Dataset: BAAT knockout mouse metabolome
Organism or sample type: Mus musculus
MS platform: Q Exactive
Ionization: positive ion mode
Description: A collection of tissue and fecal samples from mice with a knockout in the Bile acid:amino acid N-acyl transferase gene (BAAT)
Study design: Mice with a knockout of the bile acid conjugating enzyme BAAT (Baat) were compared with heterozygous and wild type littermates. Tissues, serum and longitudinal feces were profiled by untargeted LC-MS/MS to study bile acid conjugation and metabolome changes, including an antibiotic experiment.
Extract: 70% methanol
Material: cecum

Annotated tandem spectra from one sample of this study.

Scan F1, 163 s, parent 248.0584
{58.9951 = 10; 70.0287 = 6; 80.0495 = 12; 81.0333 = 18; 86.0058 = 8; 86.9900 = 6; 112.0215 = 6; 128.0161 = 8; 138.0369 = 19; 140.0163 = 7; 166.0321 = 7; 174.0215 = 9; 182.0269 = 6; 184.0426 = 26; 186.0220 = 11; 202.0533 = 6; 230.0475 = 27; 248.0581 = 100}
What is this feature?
C9H14NO5S+; most likely C9H13NO5S as [M+H]+. No structure assigned.
Peak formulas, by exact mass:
- m/z 58.9951 C2H3S+
- m/z 70.0287 C3H4NO+
- m/z 80.0495 C5H6N+
- m/z 81.0333 C5H5O+
- m/z 86.0058 C3H4NS+
- m/z 86.9900 C3H3OS+
- m/z 112.0215 C5H6NS+
- m/z 128.0161 C5H6NOS+
- m/z 138.0369 C7H8NS+
- m/z 140.0163 C6H6NOS+
- m/z 166.0321 C8H8NOS+ (CH6O4 lost)
- m/z 174.0215 C6H8NO3S+ (C3H6O2 lost)
- m/z 182.0269 C8H8NO2S+ (CH6O3 lost)
- m/z 184.0426 C8H10NO2S+ (CH2O2 + H2O lost)
- m/z 186.0220 C7H8NO3S+ (C2H6O2 lost)
- m/z 202.0533 C8H12NO3S+ (CH2O2 lost)
- m/z 230.0475 C9H12NO4S+ (H2O lost)
- m/z 248.0581 precursor

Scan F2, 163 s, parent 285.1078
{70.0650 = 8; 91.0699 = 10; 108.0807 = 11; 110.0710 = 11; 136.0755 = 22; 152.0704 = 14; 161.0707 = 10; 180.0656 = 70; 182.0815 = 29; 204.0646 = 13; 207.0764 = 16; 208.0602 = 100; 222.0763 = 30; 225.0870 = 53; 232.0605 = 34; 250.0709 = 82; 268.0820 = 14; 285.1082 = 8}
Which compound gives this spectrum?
The ion is C12H17N2O6+.
Peak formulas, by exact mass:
- m/z 70.0650 C4H8N+
- m/z 108.0807 C7H10N+
- m/z 136.0755 C8H10NO+
- m/z 152.0704 C8H10NO2+
- m/z 161.0707 C9H9N2O+
- m/z 180.0656 C9H10NO3+
- m/z 182.0815 C9H12NO3+
- m/z 204.0646 C11H10NO3+ (CH7NO3 lost)
- m/z 207.0764 C10H11N2O3+ (C2H6O3 lost)
- m/z 208.0602 C10H10NO4+ (C2H7NO2 lost)
- m/z 222.0763 C11H12NO4+ (CH5NO2 lost)
- m/z 225.0870 C10H13N2O4+ (C2H4O2 lost)
- m/z 232.0605 C12H10NO4+ (2 H2O + NH3 lost)
- m/z 250.0709 C12H12NO5+ (H2O + NH3 lost)
- m/z 268.0820 C12H14NO6+ (NH3 lost)
- m/z 285.1082 precursor

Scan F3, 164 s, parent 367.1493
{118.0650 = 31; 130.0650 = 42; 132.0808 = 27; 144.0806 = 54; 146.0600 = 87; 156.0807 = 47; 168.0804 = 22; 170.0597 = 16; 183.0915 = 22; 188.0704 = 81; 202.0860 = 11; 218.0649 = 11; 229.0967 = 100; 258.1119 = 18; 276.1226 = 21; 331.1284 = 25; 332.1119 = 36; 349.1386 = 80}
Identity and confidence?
C17H22N2O7, [M+H]+: 1-beta-D-Glucopyranosyl-L-tryptophan or an isomer (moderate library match). NC(Cc1cn(C2OC(CO)C(O)C(O)C2O)c2ccccc12)C(=O)O. Belongs to Nucleosides, nucleotides, and analogues > Nucleoside and nucleotide analogues.
Peak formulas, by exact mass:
- m/z 118.0650 C8H8N+
- m/z 130.0650 C9H8N+
- m/z 132.0808 C9H10N+
- m/z 144.0806 C10H10N+
- m/z 146.0600 C9H8NO+
- m/z 156.0807 C11H10N+
- m/z 168.0804 C12H10N+
- m/z 170.0597 C11H8NO+
- m/z 183.0915 C12H11N2+
- m/z 188.0704 C11H10NO2+
- m/z 202.0860 C12H12NO2+
- m/z 218.0649 C8H12NO6+
- m/z 229.0967 C13H13N2O2+
- m/z 258.1119 C15H16NO3+
- m/z 276.1226 C15H18NO4+ (C2H5NO3 lost)
- m/z 332.1119 C17H18NO6+ (H2O + NH3 lost)
